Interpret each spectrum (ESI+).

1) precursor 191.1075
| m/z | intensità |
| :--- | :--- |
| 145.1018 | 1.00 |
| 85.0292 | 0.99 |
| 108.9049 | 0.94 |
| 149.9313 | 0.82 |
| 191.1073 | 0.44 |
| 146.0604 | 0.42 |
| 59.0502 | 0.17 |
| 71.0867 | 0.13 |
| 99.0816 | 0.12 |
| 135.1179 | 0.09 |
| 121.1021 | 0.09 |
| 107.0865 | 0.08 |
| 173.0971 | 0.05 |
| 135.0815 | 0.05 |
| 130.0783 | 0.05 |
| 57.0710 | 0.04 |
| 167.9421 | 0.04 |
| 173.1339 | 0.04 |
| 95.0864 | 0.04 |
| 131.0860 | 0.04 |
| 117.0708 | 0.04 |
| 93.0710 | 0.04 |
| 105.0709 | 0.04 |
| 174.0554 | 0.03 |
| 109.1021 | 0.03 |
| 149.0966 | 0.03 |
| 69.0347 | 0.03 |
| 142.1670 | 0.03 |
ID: Composition C12H15O2+; not identified further. RT = 19.3 min.
Peak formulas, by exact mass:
m/z 57.0710 C4H9+
m/z 59.0502 C3H7O+
m/z 71.0867 C5H11+
m/z 85.0292 C4H5O2+
m/z 95.0864 C7H11+
m/z 99.0816 C6H11O+
m/z 107.0865 C8H11+
m/z 121.1021 C9H13+
m/z 131.0860 C10H11+
m/z 135.0815 C9H11O+
m/z 135.1179 C10H15+
m/z 145.1018 C11H13+
m/z 173.0971 C12H13O+
m/z 191.1073 C12H15O2+ (precursor)

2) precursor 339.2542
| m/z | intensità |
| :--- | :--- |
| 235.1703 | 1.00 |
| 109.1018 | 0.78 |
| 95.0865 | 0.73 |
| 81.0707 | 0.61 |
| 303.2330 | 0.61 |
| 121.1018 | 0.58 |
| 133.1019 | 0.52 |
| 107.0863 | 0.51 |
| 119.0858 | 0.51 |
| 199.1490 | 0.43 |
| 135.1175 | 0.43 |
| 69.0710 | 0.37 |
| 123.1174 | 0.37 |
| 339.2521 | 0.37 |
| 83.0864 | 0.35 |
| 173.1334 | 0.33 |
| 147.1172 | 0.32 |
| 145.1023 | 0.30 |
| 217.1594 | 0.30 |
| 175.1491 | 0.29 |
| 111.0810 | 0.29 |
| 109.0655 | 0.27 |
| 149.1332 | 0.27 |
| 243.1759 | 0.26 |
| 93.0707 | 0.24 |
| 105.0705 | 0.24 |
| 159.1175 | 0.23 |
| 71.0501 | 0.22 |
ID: Ion C20H35O4+, likely [M+H]+ of C20H34O4; structure open. RT = 19.3 min.
Peak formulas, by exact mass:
m/z 69.0710 C5H9+
m/z 71.0501 C4H7O+
m/z 81.0707 C6H9+
m/z 83.0864 C6H11+
m/z 93.0707 C7H9+
m/z 95.0865 C7H11+
m/z 105.0705 C8H9+
m/z 107.0863 C8H11+
m/z 109.0655 C7H9O+
m/z 109.1018 C8H13+
m/z 111.0810 C7H11O+
m/z 119.0858 C9H11+
m/z 121.1018 C9H13+
m/z 123.1174 C9H15+
m/z 133.1019 C10H13+
m/z 135.1175 C10H15+
m/z 145.1023 C11H13+
m/z 147.1172 C11H15+
m/z 149.1332 C11H17+
m/z 159.1175 C12H15+
m/z 173.1334 C13H17+
m/z 175.1491 C13H19+
m/z 235.1703 C15H23O2+
m/z 243.1759 C17H23O+
m/z 303.2330 C20H31O2+
m/z 339.2521 C20H35O4+ (precursor)

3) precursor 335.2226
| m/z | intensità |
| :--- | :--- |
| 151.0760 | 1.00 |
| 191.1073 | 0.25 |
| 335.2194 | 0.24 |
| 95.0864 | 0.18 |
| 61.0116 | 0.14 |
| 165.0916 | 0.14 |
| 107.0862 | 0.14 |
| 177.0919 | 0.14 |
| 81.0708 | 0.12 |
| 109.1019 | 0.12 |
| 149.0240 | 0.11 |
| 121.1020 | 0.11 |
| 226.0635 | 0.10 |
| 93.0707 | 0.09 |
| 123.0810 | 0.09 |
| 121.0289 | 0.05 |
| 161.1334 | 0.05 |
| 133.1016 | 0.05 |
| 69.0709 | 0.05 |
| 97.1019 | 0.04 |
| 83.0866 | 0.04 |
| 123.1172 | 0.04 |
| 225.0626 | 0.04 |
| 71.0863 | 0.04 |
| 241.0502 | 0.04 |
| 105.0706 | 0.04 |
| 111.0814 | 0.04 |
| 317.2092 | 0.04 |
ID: Composition C20H31O4+; not identified further. Likely class: Benzopyrans. RT = 19.3 min.
Peak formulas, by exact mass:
m/z 69.0709 C5H9+
m/z 71.0863 C5H11+
m/z 81.0708 C6H9+
m/z 83.0866 C6H11+
m/z 93.0707 C7H9+
m/z 95.0864 C7H11+
m/z 97.1019 C7H13+
m/z 107.0862 C8H11+
m/z 109.1019 C8H13+
m/z 121.0289 C7H5O2+
m/z 121.1020 C9H13+
m/z 123.0810 C8H11O+
m/z 123.1172 C9H15+
m/z 133.1016 C10H13+
m/z 149.0240 C8H5O3+
m/z 151.0760 C9H11O2+
m/z 161.1334 C12H17+
m/z 165.0916 C10H13O2+
m/z 177.0919 C11H13O2+
m/z 191.1073 C12H15O2+

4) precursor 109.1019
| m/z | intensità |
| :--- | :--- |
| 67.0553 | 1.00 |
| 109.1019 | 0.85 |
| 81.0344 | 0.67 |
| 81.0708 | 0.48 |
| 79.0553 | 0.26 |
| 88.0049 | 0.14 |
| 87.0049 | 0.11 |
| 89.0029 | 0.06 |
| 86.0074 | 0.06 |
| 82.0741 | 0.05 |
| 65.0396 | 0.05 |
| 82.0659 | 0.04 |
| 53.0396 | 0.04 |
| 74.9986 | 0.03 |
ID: Composition C8H13+; not identified further. RT = 19.3 min.
Peak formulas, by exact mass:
m/z 65.0396 C5H5+
m/z 67.0553 C5H7+
m/z 79.0553 C6H7+
m/z 81.0708 C6H9+
m/z 109.1019 C8H13+ (precursor)

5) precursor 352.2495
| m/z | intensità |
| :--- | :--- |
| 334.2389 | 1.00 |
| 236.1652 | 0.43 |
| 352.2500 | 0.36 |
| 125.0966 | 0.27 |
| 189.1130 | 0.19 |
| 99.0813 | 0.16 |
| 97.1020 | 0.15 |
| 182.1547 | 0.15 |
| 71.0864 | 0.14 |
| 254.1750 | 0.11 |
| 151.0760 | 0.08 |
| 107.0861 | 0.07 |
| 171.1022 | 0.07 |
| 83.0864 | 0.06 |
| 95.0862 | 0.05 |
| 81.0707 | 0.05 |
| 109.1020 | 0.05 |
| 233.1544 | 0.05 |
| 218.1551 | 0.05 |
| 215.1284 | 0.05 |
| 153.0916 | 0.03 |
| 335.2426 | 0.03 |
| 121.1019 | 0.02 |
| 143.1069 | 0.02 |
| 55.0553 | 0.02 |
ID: Composition C20H34NO4+; not identified further. Likely class: Fatty Acyls. RT = 19.3 min.
Peak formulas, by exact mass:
m/z 71.0864 C5H11+
m/z 81.0707 C6H9+
m/z 83.0864 C6H11+
m/z 95.0862 C7H11+
m/z 97.1020 C7H13+
m/z 99.0813 C6H11O+
m/z 107.0861 C8H11+
m/z 109.1020 C8H13+
m/z 125.0966 C8H13O+
m/z 151.0760 C9H11O2+
m/z 171.1022 C9H15O3+
m/z 182.1547 C11H20NO+
m/z 189.1130 C9H17O4+
m/z 215.1284 C11H19O4+
m/z 218.1551 C14H20NO+
m/z 233.1544 C15H21O2+
m/z 236.1652 C14H22NO2+
m/z 334.2389 C20H32NO3+
m/z 352.2500 C20H34NO4+ (precursor)

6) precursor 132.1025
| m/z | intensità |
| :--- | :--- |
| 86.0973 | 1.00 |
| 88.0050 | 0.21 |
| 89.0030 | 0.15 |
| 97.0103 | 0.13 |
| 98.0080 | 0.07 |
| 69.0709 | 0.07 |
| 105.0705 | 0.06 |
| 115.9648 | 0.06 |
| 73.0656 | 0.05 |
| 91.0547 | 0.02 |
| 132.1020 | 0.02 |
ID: Ion C6H14NO2+, likely [M+H]+ of C6H13NO2; structure open. Likely class: Carboxylic acids and derivatives. RT = 19.3 min.
Ranked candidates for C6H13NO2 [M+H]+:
0.13 Leucine, CC(C)CC(N)C(=O)O
0.06 Isoleucine, CCC(C)C(N)C(=O)O
0.04 Norleucine, CCCCC(N)C(=O)O
0.77 other
Peak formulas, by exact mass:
m/z 69.0709 C5H9+
m/z 73.0656 C4H9O+
m/z 86.0973 C5H12N+
m/z 132.1020 C6H14NO2+ (precursor)

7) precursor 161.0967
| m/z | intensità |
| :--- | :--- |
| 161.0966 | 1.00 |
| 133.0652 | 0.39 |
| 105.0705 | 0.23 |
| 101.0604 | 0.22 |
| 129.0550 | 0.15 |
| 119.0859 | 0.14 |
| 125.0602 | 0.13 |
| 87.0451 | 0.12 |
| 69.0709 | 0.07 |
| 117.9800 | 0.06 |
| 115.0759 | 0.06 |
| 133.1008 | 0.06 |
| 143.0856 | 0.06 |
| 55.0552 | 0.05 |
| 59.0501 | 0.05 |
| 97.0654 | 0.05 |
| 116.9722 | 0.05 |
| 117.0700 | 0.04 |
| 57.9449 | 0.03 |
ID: Composition C11H13O+; not identified further. RT = 19.4 min.
Ranked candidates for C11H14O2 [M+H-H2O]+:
0.06 3-(4-ethylphenyl)propanoic Acid, CCc1ccc(CCC(=O)O)cc1
0.04 Ethyl 3-phenylpropionate, CCOC(=O)CCc1ccccc1
0.90 other
Peak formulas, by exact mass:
m/z 55.0552 C4H7+
m/z 59.0501 C3H7O+
m/z 69.0709 C5H9+
m/z 97.0654 C6H9O+
m/z 105.0705 C8H9+
m/z 117.0700 C9H9+
m/z 119.0859 C9H11+
m/z 133.0652 C9H9O+
m/z 143.0856 C11H11+
m/z 161.0966 C11H13O+ (precursor)

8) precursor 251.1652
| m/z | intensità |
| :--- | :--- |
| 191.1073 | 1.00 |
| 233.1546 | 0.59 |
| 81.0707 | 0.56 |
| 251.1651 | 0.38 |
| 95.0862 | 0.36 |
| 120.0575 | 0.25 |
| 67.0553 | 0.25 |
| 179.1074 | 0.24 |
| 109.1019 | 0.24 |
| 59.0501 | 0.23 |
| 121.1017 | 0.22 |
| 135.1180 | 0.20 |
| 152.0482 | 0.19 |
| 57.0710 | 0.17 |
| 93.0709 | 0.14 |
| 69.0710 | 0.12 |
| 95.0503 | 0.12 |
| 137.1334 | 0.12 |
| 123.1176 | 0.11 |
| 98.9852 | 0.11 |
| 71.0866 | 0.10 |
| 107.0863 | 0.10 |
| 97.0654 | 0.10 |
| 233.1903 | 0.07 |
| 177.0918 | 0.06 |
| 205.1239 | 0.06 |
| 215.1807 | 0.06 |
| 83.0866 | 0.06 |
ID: Ion C15H23O3+, likely [M+H]+ of C15H22O3; structure open. RT = 19.4 min.
Peak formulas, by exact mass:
m/z 57.0710 C4H9+
m/z 59.0501 C3H7O+
m/z 67.0553 C5H7+
m/z 69.0710 C5H9+
m/z 71.0866 C5H11+
m/z 81.0707 C6H9+
m/z 83.0866 C6H11+
m/z 93.0709 C7H9+
m/z 95.0503 C6H7O+
m/z 95.0862 C7H11+
m/z 97.0654 C6H9O+
m/z 107.0863 C8H11+
m/z 109.1019 C8H13+
m/z 120.0575 C8H8O+•
m/z 121.1017 C9H13+
m/z 123.1176 C9H15+
m/z 135.1180 C10H15+
m/z 137.1334 C10H17+
m/z 152.0482 C8H8O3+•
m/z 177.0918 C11H13O2+
m/z 179.1074 C11H15O2+
m/z 191.1073 C12H15O2+
m/z 205.1239 C13H17O2+
m/z 233.1546 C15H21O2+
m/z 251.1651 C15H23O3+ (precursor)

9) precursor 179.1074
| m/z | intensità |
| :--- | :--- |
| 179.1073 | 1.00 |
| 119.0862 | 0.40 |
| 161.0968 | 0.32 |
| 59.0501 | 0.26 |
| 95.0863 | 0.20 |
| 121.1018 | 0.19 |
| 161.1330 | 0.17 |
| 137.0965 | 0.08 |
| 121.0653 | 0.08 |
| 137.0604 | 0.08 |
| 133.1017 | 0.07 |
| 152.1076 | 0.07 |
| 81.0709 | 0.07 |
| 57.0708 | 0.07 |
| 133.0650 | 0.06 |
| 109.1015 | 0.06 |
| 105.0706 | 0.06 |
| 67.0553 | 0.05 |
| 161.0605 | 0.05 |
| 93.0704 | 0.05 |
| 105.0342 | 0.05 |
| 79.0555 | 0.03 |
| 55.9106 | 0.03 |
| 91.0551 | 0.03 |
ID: Composition C11H15O2+; not identified further. RT = 19.4 min.
Peak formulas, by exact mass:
m/z 57.0708 C4H9+
m/z 59.0501 C3H7O+
m/z 67.0553 C5H7+
m/z 79.0555 C6H7+
m/z 81.0709 C6H9+
m/z 91.0551 C7H7+
m/z 93.0704 C7H9+
m/z 95.0863 C7H11+
m/z 105.0342 C7H5O+
m/z 105.0706 C8H9+
m/z 109.1015 C8H13+
m/z 119.0862 C9H11+
m/z 121.0653 C8H9O+
m/z 121.1018 C9H13+
m/z 133.0650 C9H9O+
m/z 133.1017 C10H13+
m/z 137.0604 C8H9O2+
m/z 137.0965 C9H13O+
m/z 161.0968 C11H13O+
m/z 179.1073 C11H15O2+ (precursor)

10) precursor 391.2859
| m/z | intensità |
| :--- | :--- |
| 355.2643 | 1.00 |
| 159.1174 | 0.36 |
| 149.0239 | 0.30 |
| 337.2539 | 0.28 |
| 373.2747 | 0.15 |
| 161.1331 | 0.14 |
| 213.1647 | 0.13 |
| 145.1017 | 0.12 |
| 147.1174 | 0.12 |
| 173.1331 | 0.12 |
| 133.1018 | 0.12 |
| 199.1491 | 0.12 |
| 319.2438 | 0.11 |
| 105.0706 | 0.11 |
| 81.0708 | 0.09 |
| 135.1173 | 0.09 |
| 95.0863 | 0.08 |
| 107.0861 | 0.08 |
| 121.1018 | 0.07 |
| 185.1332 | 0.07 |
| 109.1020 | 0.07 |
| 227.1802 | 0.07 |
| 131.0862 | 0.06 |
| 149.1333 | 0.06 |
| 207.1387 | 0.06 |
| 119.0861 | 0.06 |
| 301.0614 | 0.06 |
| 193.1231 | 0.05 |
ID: Ion C24H39O4+, likely [M+H]+ of C24H38O4; structure open. Likely class: Steroids and steroid derivatives. RT = 19.4 min.
Ranked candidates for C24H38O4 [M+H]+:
0.09 CC(CCC(=O)O)C1CCC2C3CC(=O)C4CC(O)CCC4(C)C3CCC12C
0.05 3beta,7beta-Dihydroxychol-5-en-24-oic Acid, CC(CCC(=O)O)C1CCC2C3C(O)C=C4CC(O)CCC4(C)C3CCC12C
0.86 other
Peak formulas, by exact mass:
m/z 81.0708 C6H9+
m/z 95.0863 C7H11+
m/z 105.0706 C8H9+
m/z 107.0861 C8H11+
m/z 109.1020 C8H13+
m/z 119.0861 C9H11+
m/z 121.1018 C9H13+
m/z 131.0862 C10H11+
m/z 133.1018 C10H13+
m/z 135.1173 C10H15+
m/z 145.1017 C11H13+
m/z 147.1174 C11H15+
m/z 149.0239 C8H5O3+
m/z 149.1333 C11H17+
m/z 159.1174 C12H15+
m/z 161.1331 C12H17+
m/z 173.1331 C13H17+
m/z 185.1332 C14H17+
m/z 193.1231 C12H17O2+
m/z 199.1491 C15H19+
m/z 207.1387 C13H19O2+
m/z 213.1647 C16H21+
m/z 227.1802 C17H23+
m/z 319.2438 C24H31+
m/z 337.2539 C24H33O+
m/z 355.2643 C24H35O2+
m/z 373.2747 C24H37O3+

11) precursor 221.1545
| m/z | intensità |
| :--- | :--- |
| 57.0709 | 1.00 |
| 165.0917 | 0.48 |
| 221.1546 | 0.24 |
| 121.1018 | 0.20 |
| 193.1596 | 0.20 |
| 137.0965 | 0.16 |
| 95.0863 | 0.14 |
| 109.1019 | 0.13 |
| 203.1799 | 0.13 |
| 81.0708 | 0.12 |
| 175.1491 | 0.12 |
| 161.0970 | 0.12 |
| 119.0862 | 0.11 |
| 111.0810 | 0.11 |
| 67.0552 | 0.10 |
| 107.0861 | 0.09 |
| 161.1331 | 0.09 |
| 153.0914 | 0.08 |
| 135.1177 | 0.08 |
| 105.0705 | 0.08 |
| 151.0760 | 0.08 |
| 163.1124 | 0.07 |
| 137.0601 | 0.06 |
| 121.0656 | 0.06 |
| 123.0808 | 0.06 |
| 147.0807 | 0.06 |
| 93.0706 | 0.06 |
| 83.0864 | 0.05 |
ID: Composition C14H21O2+; not identified further. RT = 19.4 min.
Peak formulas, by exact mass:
m/z 57.0709 C4H9+
m/z 67.0552 C5H7+
m/z 81.0708 C6H9+
m/z 83.0864 C6H11+
m/z 93.0706 C7H9+
m/z 95.0863 C7H11+
m/z 105.0705 C8H9+
m/z 107.0861 C8H11+
m/z 109.1019 C8H13+
m/z 111.0810 C7H11O+
m/z 119.0862 C9H11+
m/z 121.0656 C8H9O+
m/z 121.1018 C9H13+
m/z 123.0808 C8H11O+
m/z 135.1177 C10H15+
m/z 137.0601 C8H9O2+
m/z 137.0965 C9H13O+
m/z 147.0807 C10H11O+
m/z 151.0760 C9H11O2+
m/z 153.0914 C9H13O2+
m/z 161.0970 C11H13O+
m/z 161.1331 C12H17+
m/z 163.1124 C11H15O+
m/z 165.0917 C10H13O2+
m/z 175.1491 C13H19+
m/z 193.1596 C13H21O+
m/z 221.1546 C14H21O2+ (precursor)

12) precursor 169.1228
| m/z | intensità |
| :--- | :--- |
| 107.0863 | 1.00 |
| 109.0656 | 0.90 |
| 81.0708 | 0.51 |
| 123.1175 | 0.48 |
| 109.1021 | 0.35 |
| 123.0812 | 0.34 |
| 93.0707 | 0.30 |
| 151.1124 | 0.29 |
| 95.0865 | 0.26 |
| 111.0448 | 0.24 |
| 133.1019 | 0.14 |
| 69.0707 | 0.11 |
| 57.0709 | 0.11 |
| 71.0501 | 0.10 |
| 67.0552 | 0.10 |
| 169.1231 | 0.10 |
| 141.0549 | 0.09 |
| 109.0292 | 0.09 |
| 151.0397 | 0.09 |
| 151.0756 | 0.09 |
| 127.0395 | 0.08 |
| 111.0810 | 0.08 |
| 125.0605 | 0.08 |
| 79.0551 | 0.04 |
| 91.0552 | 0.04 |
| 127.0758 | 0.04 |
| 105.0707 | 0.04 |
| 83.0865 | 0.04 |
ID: Ion C10H17O2+, likely [M+H]+ of C10H16O2; structure open. RT = 19.4 min.
Ranked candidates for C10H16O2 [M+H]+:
0.11 diosphenol, CC1=C(O)C(=O)C(C(C)C)CC1
0.05 Geranic acid, CC(C)=CCCC(C)=CC(=O)O
0.04 Massoia lactone, CCCCCC1CC=CC(=O)O1
0.80 other
Peak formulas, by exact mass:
m/z 57.0709 C4H9+
m/z 67.0552 C5H7+
m/z 69.0707 C5H9+
m/z 71.0501 C4H7O+
m/z 79.0551 C6H7+
m/z 81.0708 C6H9+
m/z 91.0552 C7H7+
m/z 93.0707 C7H9+
m/z 95.0865 C7H11+
m/z 107.0863 C8H11+
m/z 109.0656 C7H9O+
m/z 109.1021 C8H13+
m/z 111.0448 C6H7O2+
m/z 111.0810 C7H11O+
m/z 123.0812 C8H11O+
m/z 123.1175 C9H15+
m/z 125.0605 C7H9O2+
m/z 127.0758 C7H11O2+
m/z 133.1019 C10H13+
m/z 151.1124 C10H15O+
m/z 169.1231 C10H17O2+ (precursor)

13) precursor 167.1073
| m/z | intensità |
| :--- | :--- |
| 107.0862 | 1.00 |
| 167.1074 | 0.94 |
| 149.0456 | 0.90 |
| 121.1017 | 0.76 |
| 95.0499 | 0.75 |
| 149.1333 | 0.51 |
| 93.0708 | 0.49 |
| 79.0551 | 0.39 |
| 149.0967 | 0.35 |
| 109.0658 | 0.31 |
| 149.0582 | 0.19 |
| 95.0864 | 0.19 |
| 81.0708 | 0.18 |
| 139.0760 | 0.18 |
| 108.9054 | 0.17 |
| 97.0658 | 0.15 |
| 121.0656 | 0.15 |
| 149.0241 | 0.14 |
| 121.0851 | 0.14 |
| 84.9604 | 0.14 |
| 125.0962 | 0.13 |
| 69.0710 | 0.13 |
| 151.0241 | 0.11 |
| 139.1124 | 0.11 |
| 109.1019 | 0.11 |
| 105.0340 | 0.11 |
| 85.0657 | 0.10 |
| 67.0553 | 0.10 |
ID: Composition C10H15O2+; not identified further. RT = 19.4 min.
Peak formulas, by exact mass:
m/z 67.0553 C5H7+
m/z 69.0710 C5H9+
m/z 79.0551 C6H7+
m/z 81.0708 C6H9+
m/z 85.0657 C5H9O+
m/z 93.0708 C7H9+
m/z 95.0499 C6H7O+
m/z 95.0864 C7H11+
m/z 97.0658 C6H9O+
m/z 105.0340 C7H5O+
m/z 107.0862 C8H11+
m/z 109.0658 C7H9O+
m/z 109.1019 C8H13+
m/z 121.0656 C8H9O+
m/z 121.1017 C9H13+
m/z 125.0962 C8H13O+
m/z 139.0760 C8H11O2+
m/z 139.1124 C9H15O+
m/z 149.0967 C10H13O+
m/z 167.1074 C10H15O2+ (precursor)

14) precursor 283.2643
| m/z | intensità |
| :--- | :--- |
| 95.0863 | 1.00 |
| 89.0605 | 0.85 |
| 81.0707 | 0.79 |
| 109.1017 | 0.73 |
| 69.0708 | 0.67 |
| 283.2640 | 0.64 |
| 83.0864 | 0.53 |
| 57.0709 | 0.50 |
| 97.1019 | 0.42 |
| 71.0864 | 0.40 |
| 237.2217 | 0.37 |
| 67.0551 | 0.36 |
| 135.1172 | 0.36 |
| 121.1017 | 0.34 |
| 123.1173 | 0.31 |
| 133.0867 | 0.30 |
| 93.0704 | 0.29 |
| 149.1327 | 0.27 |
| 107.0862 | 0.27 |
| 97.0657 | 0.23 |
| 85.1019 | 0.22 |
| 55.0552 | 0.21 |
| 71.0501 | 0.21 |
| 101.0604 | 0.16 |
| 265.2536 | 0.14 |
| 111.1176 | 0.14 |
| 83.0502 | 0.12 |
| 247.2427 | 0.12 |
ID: Composition C18H35O2+; not identified further. RT = 19.4 min.
Peak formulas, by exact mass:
m/z 55.0552 C4H7+
m/z 57.0709 C4H9+
m/z 67.0551 C5H7+
m/z 69.0708 C5H9+
m/z 71.0501 C4H7O+
m/z 71.0864 C5H11+
m/z 81.0707 C6H9+
m/z 83.0502 C5H7O+
m/z 83.0864 C6H11+
m/z 85.1019 C6H13+
m/z 93.0704 C7H9+
m/z 95.0863 C7H11+
m/z 97.0657 C6H9O+
m/z 97.1019 C7H13+
m/z 101.0604 C5H9O2+
m/z 107.0862 C8H11+
m/z 109.1017 C8H13+
m/z 111.1176 C8H15+
m/z 121.1017 C9H13+
m/z 123.1173 C9H15+
m/z 135.1172 C10H15+
m/z 149.1327 C11H17+
m/z 237.2217 C16H29O+
m/z 247.2427 C18H31+
m/z 265.2536 C18H33O+
m/z 283.2640 C18H35O2+ (precursor)

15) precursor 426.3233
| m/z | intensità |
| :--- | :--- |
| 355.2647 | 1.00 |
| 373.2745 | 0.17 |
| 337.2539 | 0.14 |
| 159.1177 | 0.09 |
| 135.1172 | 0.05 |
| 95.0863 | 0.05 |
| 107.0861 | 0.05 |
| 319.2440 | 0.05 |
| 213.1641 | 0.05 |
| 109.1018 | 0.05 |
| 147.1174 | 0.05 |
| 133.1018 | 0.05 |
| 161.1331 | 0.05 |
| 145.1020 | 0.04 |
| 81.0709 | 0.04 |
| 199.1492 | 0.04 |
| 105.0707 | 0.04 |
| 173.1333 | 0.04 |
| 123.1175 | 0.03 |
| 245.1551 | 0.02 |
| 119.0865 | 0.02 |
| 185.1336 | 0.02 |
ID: Putatively cholic acid (C24H40O5, [M+NH4]+): CC(CCC(=O)O)C1CCC2C3C(O)CC4CC(O)CCC4(C)C3CC(O)C12C. Class: Steroids and steroid derivatives. RT = 19.4 min.
Peak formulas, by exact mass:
m/z 81.0709 C6H9+
m/z 95.0863 C7H11+
m/z 105.0707 C8H9+
m/z 107.0861 C8H11+
m/z 109.1018 C8H13+
m/z 119.0865 C9H11+
m/z 133.1018 C10H13+
m/z 135.1172 C10H15+
m/z 145.1020 C11H13+
m/z 147.1174 C11H15+
m/z 159.1177 C12H15+
m/z 161.1331 C12H17+
m/z 173.1333 C13H17+
m/z 185.1336 C14H17+
m/z 199.1492 C15H19+
m/z 213.1641 C16H21+
m/z 337.2539 C24H33O+
m/z 355.2647 C24H35O2+
m/z 373.2745 C24H37O3+

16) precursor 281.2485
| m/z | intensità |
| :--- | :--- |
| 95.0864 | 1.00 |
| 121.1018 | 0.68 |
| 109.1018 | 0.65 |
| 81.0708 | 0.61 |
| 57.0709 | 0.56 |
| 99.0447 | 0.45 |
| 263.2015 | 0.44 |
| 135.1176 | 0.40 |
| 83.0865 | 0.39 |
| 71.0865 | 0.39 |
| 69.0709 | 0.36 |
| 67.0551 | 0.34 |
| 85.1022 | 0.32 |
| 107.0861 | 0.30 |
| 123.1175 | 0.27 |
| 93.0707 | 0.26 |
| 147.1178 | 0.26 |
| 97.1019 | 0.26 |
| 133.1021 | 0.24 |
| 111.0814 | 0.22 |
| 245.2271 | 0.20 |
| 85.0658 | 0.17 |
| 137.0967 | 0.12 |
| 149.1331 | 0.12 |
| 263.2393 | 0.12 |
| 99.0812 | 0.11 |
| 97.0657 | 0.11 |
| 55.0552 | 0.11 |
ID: Composition C18H33O2+; not identified further. RT = 19.4 min.
Peak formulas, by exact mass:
m/z 55.0552 C4H7+
m/z 57.0709 C4H9+
m/z 67.0551 C5H7+
m/z 69.0709 C5H9+
m/z 71.0865 C5H11+
m/z 81.0708 C6H9+
m/z 83.0865 C6H11+
m/z 85.0658 C5H9O+
m/z 85.1022 C6H13+
m/z 93.0707 C7H9+
m/z 95.0864 C7H11+
m/z 97.0657 C6H9O+
m/z 97.1019 C7H13+
m/z 99.0447 C5H7O2+
m/z 99.0812 C6H11O+
m/z 107.0861 C8H11+
m/z 109.1018 C8H13+
m/z 111.0814 C7H11O+
m/z 121.1018 C9H13+
m/z 123.1175 C9H15+
m/z 133.1021 C10H13+
m/z 135.1176 C10H15+
m/z 137.0967 C9H13O+
m/z 147.1178 C11H15+
m/z 149.1331 C11H17+
m/z 245.2271 C18H29+
m/z 263.2393 C18H31O+

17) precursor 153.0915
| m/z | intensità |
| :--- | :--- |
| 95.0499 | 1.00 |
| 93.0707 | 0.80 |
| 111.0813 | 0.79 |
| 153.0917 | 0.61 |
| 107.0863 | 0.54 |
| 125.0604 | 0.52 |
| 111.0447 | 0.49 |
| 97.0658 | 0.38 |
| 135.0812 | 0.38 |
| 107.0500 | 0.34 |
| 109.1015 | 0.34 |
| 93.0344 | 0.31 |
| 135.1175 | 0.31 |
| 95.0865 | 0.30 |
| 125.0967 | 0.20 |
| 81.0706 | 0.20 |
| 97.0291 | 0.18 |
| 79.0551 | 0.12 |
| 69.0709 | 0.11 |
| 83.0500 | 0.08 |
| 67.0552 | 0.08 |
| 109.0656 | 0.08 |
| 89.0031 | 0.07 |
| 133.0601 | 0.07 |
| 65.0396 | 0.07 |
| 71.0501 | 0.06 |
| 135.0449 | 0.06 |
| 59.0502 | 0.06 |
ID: Composition C9H13O2+; not identified further. RT = 19.4 min.
Peak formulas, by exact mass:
m/z 59.0502 C3H7O+
m/z 65.0396 C5H5+
m/z 67.0552 C5H7+
m/z 69.0709 C5H9+
m/z 71.0501 C4H7O+
m/z 79.0551 C6H7+
m/z 81.0706 C6H9+
m/z 83.0500 C5H7O+
m/z 93.0344 C6H5O+
m/z 93.0707 C7H9+
m/z 95.0499 C6H7O+
m/z 95.0865 C7H11+
m/z 97.0291 C5H5O2+
m/z 97.0658 C6H9O+
m/z 107.0500 C7H7O+
m/z 107.0863 C8H11+
m/z 109.0656 C7H9O+
m/z 109.1015 C8H13+
m/z 111.0447 C6H7O2+
m/z 111.0813 C7H11O+
m/z 125.0604 C7H9O2+
m/z 125.0967 C8H13O+
m/z 135.0812 C9H11O+
m/z 153.0917 C9H13O2+ (precursor)

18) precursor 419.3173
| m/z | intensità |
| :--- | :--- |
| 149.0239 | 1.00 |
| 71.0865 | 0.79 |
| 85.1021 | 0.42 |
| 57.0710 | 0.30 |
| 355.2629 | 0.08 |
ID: Level 4: C26H43O4+. RT = 19.5 min.
Peak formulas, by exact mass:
m/z 57.0710 C4H9+
m/z 71.0865 C5H11+
m/z 85.1021 C6H13+
m/z 149.0239 C8H5O3+

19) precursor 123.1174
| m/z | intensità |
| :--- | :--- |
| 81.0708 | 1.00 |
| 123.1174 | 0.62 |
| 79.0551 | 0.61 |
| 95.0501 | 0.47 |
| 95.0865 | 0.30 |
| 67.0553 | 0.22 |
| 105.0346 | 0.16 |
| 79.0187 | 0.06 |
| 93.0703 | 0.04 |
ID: Composition C9H15+; not identified further. RT = 19.5 min.
Peak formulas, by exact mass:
m/z 67.0553 C5H7+
m/z 79.0551 C6H7+
m/z 81.0708 C6H9+
m/z 95.0865 C7H11+
m/z 123.1174 C9H15+ (precursor)

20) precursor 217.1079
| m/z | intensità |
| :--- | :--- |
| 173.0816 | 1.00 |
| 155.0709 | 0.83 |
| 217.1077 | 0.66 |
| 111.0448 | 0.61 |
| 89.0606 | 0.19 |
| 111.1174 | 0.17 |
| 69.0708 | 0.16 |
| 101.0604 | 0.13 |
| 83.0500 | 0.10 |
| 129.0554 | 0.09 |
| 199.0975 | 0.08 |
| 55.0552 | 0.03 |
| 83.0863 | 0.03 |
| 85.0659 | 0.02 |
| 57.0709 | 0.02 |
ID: Composition C10H17O5+; not identified further. RT = 19.5 min.
Peak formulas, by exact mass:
m/z 69.0708 C5H9+
m/z 83.0500 C5H7O+
m/z 89.0606 C4H9O2+
m/z 101.0604 C5H9O2+
m/z 111.0448 C6H7O2+
m/z 111.1174 C8H15+
m/z 129.0554 C6H9O3+
m/z 155.0709 C8H11O3+
m/z 173.0816 C8H13O4+
m/z 199.0975 C10H15O4+
m/z 217.1077 C10H17O5+ (precursor)

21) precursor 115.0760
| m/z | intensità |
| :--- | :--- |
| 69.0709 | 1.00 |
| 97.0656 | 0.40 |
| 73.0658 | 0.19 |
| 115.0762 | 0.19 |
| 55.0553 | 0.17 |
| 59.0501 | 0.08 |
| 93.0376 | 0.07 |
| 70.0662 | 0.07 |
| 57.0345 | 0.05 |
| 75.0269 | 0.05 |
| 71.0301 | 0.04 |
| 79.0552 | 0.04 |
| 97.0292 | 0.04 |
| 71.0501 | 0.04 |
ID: Ion C6H11O2+, likely [M+H]+ of C6H10O2; structure open. Likely class: Lactones. RT = 19.5 min.
Peak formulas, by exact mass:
m/z 55.0553 C4H7+
m/z 57.0345 C3H5O+
m/z 59.0501 C3H7O+
m/z 69.0709 C5H9+
m/z 73.0658 C4H9O+
m/z 97.0656 C6H9O+
m/z 115.0762 C6H11O2+ (precursor)

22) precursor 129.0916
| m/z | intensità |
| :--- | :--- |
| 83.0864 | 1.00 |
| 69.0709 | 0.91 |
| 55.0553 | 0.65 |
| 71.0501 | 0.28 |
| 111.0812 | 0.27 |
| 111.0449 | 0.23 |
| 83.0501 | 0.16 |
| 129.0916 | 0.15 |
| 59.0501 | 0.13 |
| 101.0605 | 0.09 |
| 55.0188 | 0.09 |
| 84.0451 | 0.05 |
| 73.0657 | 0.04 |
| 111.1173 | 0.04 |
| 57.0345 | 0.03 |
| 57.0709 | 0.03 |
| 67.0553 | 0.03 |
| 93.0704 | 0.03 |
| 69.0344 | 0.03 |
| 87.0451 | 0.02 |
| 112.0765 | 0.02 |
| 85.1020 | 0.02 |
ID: Ion C7H13O2+, likely [M+H]+ of C7H12O2; structure open. RT = 19.5 min.
Peak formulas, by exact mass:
m/z 55.0188 C3H3O+
m/z 55.0553 C4H7+
m/z 59.0501 C3H7O+
m/z 69.0709 C5H9+
m/z 71.0501 C4H7O+
m/z 73.0657 C4H9O+
m/z 83.0501 C5H7O+
m/z 83.0864 C6H11+
m/z 101.0605 C5H9O2+
m/z 111.0812 C7H11O+
m/z 129.0916 C7H13O2+ (precursor)

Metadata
Source: Mus musculus
Acquired on: Q-Exactive
Study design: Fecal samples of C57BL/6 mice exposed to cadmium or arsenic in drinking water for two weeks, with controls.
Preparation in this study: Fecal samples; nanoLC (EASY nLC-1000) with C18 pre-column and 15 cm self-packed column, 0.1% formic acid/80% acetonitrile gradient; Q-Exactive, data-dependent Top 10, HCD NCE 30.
Strain: C57BL/6
Medium: drinking water
Material: feces
Time: 2 weeks exposure
Method: nanoLC Q-Exactive positive DDA
Title: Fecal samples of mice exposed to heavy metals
